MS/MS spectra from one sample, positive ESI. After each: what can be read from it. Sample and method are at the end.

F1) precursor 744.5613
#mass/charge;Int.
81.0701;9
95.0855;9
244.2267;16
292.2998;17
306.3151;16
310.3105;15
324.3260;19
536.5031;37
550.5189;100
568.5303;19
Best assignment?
Likely formula C41H77NO10 ([M+H]+, ion C41H78NO10+). Class: Sphingolipids. (p = 0.90). Retention time: 556 s.
Peak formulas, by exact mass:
568.5303: C35H70NO4+
550.5189: C35H68NO3+
536.5031: C34H66NO3+
324.3260: C21H42NO+
310.3105: C20H40NO+
306.3151: C21H40N+
292.2998: C20H38N+
244.2267: C14H30NO2+
95.0855: C7H11+
81.0701: C6H9+
Possible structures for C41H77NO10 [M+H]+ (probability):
CCCCCCCCCCCCC(O)C(=O)NC(COC1OC(C(=O)O)C(O)C(O)C1O)C(O)CCCCCCCCCC1CC1CCCCCC: 50%
none of these: 50%

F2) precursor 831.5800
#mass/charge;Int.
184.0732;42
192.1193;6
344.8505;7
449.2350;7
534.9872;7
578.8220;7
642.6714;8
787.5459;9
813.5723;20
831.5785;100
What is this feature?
No confident match or formula. Retention time: 571 s.

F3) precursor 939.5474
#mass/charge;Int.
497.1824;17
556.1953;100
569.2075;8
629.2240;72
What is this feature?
Unknown. Retention time: 575 s.

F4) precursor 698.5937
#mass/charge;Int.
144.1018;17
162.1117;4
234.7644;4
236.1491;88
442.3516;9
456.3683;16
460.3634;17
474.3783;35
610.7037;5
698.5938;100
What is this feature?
Lipid: DGTS 31:0 (C41H79NO7, [M+H]+). Retention time: 577 s.
Peak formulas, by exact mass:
698.5938: C41H80NO7+ precursor
474.3783: C26H52NO6+
460.3634: C25H50NO6+
456.3683: C26H50NO5+
442.3516: C25H48NO5+
236.1491: C10H22NO5+
162.1117: C7H16NO3+
144.1018: C7H14NO2+

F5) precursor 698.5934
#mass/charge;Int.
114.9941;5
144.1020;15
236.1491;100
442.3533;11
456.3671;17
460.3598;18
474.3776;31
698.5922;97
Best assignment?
DGTS 31:0, C41H79NO7, [M+H]+; DGTS or DGTA betaine lipid by its class-specific fragments. Sum composition; the individual chains are not resolved. Retention time: 583 s.
Peak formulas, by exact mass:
698.5922: C41H80NO7+ precursor
474.3776: C26H52NO6+
456.3671: C26H50NO5+
442.3533: C25H48NO5+
236.1491: C10H22NO5+
144.1020: C7H14NO2+

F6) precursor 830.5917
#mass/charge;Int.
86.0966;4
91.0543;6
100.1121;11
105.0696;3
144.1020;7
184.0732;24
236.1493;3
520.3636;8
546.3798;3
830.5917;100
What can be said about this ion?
DGTS 42:11, C52H79NO7, [M+H]+; DGTS or DGTA betaine lipid by its class-specific fragments. Retention time: 587 s.
Peak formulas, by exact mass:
830.5917: C52H80NO7+ precursor
546.3798: C32H52NO6+
520.3636: C30H50NO6+
236.1493: C10H22NO5+
144.1020: C7H14NO2+
105.0696: C8H9+
100.1121: C6H14N+
91.0543: C7H7+

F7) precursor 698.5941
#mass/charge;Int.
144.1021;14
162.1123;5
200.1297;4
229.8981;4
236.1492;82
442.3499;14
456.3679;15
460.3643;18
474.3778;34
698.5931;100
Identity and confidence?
DGTS 31:0, C41H79NO7, [M+H]+; DGTS or DGTA betaine lipid by its class-specific fragments. Retention time: 589 s.
Peak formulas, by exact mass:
698.5931: C41H80NO7+ precursor
474.3778: C26H52NO6+
460.3643: C25H50NO6+
456.3679: C26H50NO5+
236.1492: C10H22NO5+
162.1123: C7H16NO3+
144.1021: C7H14NO2+

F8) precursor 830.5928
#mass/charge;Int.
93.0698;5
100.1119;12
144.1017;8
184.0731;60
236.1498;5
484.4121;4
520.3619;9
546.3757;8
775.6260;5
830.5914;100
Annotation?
DGTS or DGTA betaine lipid; DGTS 42:11; C52H79NO7; [M+H]+. Retention time: 592 s.
Peak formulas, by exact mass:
830.5914: C52H80NO7+ precursor
520.3619: C30H50NO6+
236.1498: C10H22NO5+
144.1017: C7H14NO2+
100.1119: C6H14N+
93.0698: C7H9+

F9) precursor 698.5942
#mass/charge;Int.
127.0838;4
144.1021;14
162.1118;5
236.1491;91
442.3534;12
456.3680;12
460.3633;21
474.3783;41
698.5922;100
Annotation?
Level 3: DGTS 31:0 | C41H79NO7 | [M+H]+. Retention time: 600 s.
Peak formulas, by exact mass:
698.5922: C41H80NO7+ precursor
474.3783: C26H52NO6+
460.3633: C25H50NO6+
456.3680: C26H50NO5+
442.3534: C25H48NO5+
236.1491: C10H22NO5+
162.1118: C7H16NO3+
144.1021: C7H14NO2+

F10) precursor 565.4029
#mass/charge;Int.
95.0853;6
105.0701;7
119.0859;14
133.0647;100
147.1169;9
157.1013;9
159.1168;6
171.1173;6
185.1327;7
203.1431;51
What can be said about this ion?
Tentative: Canthaxanthin (Euglenanone) (C40H52O2, [M+H]+), CC(C=CC=C(C)C=CC1=C(C)C(=O)CCC1(C)C)=CC=CC=C(C)C=CC=C(C)C=CC1=C(C)C(=O)CCC1(C)C, or a close isomer. Retention time: 603 s.
Peak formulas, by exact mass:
203.1431: C14H19O+
185.1327: C14H17+
171.1173: C13H15+
159.1168: C12H15+
157.1013: C12H13+
133.0647: C9H9O+
119.0859: C9H11+
95.0853: C7H11+

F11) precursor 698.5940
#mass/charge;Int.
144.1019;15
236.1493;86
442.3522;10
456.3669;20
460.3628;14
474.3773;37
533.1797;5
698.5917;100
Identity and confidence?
Lipid: DGTS 31:0 (C41H79NO7, [M+H]+). Sum composition; the individual chains are not resolved. Retention time: 605 s.
Peak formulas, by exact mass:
698.5917: C41H80NO7+ precursor
474.3773: C26H52NO6+
460.3628: C25H50NO6+
456.3669: C26H50NO5+
442.3522: C25H48NO5+
236.1493: C10H22NO5+
144.1019: C7H14NO2+

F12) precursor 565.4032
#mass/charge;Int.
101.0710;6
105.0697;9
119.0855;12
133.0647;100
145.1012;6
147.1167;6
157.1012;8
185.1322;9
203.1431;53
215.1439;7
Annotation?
Neutral formula C40H52O2 ([M+H]+); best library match Canthaxanthin (Euglenanone), SMILES CC(C=CC=C(C)C=CC1=C(C)C(=O)CCC1(C)C)=CC=CC=C(C)C=CC=C(C)C=CC1=C(C)C(=O)CCC1(C)C. Class: Lipids and lipid-like molecules / Prenol lipids. Retention time: 608 s.
Peak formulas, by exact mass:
215.1439: C15H19O+
203.1431: C14H19O+ from *C=C(C)C=CC1=C(C)C(=O)CCC1(C)C
185.1322: C14H17+
157.1012: C12H13+
147.1167: C11H15+
145.1012: C11H13+
133.0647: C9H9O+
119.0855: C9H11+
105.0697: C8H9+

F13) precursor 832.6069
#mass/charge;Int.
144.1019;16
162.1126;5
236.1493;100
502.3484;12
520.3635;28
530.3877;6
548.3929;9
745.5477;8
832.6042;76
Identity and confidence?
DGTS or DGTA betaine lipid; DGTS 42:10; C52H81NO7; [M+H]+. Retention time: 612 s.
Peak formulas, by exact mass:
832.6042: C52H82NO7+ precursor
548.3929: C32H54NO6+
520.3635: C30H50NO6+
236.1493: C10H22NO5+
162.1126: C7H16NO3+
144.1019: C7H14NO2+

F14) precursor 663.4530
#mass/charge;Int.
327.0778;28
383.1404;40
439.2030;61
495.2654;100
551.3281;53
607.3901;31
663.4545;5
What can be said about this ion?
Putatively Tris(2,4-di-tert-butylphenyl)phosphate (C42H63O4P, [M+H]+): CC(C)(C)c1ccc(OP(=O)(Oc2ccc(C(C)(C)C)cc2C(C)(C)C)Oc2ccc(C(C)(C)C)cc2C(C)(C)C)c(C(C)(C)C)c1. Class: Organic acids and derivatives / Organic phosphoric acids and derivatives. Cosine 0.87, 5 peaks. Retention time: 707 s.
Peak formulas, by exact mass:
663.4545: C42H64O4P+ precursor
607.3901: C38H56O4P+ (C4H8 lost)
551.3281: C34H48O4P+
495.2654: C30H40O4P+
439.2030: C26H32O4P+
383.1404: C22H24O4P+

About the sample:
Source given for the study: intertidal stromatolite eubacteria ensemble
Mass spectrometer: Q Exactive
Preparation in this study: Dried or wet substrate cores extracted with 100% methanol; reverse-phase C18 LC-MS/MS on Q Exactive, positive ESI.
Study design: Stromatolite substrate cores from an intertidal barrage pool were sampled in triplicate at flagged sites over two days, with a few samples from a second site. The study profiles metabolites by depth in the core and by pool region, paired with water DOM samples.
Core depth: middle
Setting: Middle of pool
Extract: methanol (100%)
Method: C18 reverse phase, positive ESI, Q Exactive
Time: day 1
Material: stromatolite substrate core
Dataset: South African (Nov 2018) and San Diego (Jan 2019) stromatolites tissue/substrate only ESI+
